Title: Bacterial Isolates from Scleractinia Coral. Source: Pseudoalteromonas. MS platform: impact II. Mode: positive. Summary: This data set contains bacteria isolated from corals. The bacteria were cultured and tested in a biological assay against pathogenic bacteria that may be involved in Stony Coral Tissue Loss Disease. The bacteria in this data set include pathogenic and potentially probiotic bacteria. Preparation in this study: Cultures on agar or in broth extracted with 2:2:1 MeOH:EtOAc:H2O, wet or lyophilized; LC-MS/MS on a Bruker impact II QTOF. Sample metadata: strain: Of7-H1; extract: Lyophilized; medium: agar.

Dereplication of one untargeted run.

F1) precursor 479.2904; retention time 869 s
strong (>30%): 479.2897 [C29H39N2O4+ precursor]
medium (5-30%): 107.0489 [C7H7O+] 121.1009 [C9H13+] 139.0862 [C7H11N2O+] 140.0704 [C7H10NO2+] 166.0496 [C8H8NO3+] 183.0767 [C8H11N2O3+] 281.1897 [C20H25O+] 461.2794 [C29H37N2O3+] 477.2743
What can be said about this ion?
Ion C29H39N2O4+, likely [M+H]+ of C29H38N2O4; structure open. Confidence 0.95.
Structure candidates for C29H38N2O4 [M+H]+, most likely first: Ikarugamycin, CCC1C(C)CC2C1C=CC1C3CC=CC(=O)NCCCC4NC(=O)C(=C(O)C=CC3CC12)C4=O (46%) | pactamide C, CCC1CC2CC3C=CC=CC(=O)NCCCC4NC(=O)C(=C4O)C(=O)C=CC=CCC3C2C1C (9%) | other (45%)

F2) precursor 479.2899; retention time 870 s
strong (>30%): 479.2894 [C29H39N2O4+ precursor]
medium (5-30%): 107.0490 [C7H7O+] 121.1010 [C9H13+] 140.0704 [C7H10NO2+] 157.0989 166.0496 [C8H8NO3+] 183.0766 [C8H11N2O3+] 281.1898 [C20H25O+] 461.2791 [C29H37N2O3+] 477.2738
Which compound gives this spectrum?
Ion C29H39N2O4+, likely [M+H]+ of C29H38N2O4; structure open. Confidence 0.99.
Structure candidates for C29H38N2O4 [M+H]+, most likely first: Ikarugamycin, CCC1C(C)CC2C1C=CC1C3CC=CC(=O)NCCCC4NC(=O)C(=C(O)C=CC3CC12)C4=O (34%) | pactamide C, CCC1CC2CC3C=CC=CC(=O)NCCCC4NC(=O)C(=C4O)C(=O)C=CC=CCC3C2C1C (5%) | other (61%)

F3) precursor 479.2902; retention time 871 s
strong (>30%): 479.2892 [C29H39N2O4+ precursor]
medium (5-30%): 107.0491 [C7H7O+] 121.1011 [C9H13+] 139.0865 [C7H11N2O+] 140.0707 [C7H10NO2+] 166.0499 [C8H8NO3+] 183.0767 [C8H11N2O3+] 281.1899 [C20H25O+] 461.2791 [C29H37N2O3+] 477.2735
Best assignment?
Ion C29H39N2O4+, likely [M+H]+ of C29H38N2O4; structure open. Confidence 0.99.
Structure candidates for C29H38N2O4 [M+H]+, most likely first: Ikarugamycin, CCC1C(C)CC2C1C=CC1C3CC=CC(=O)NCCCC4NC(=O)C(=C(O)C=CC3CC12)C4=O (34%) | pactamide C, CCC1CC2CC3C=CC=CC(=O)NCCCC4NC(=O)C(=C4O)C(=O)C=CC=CCC3C2C1C (5%) | other (61%)
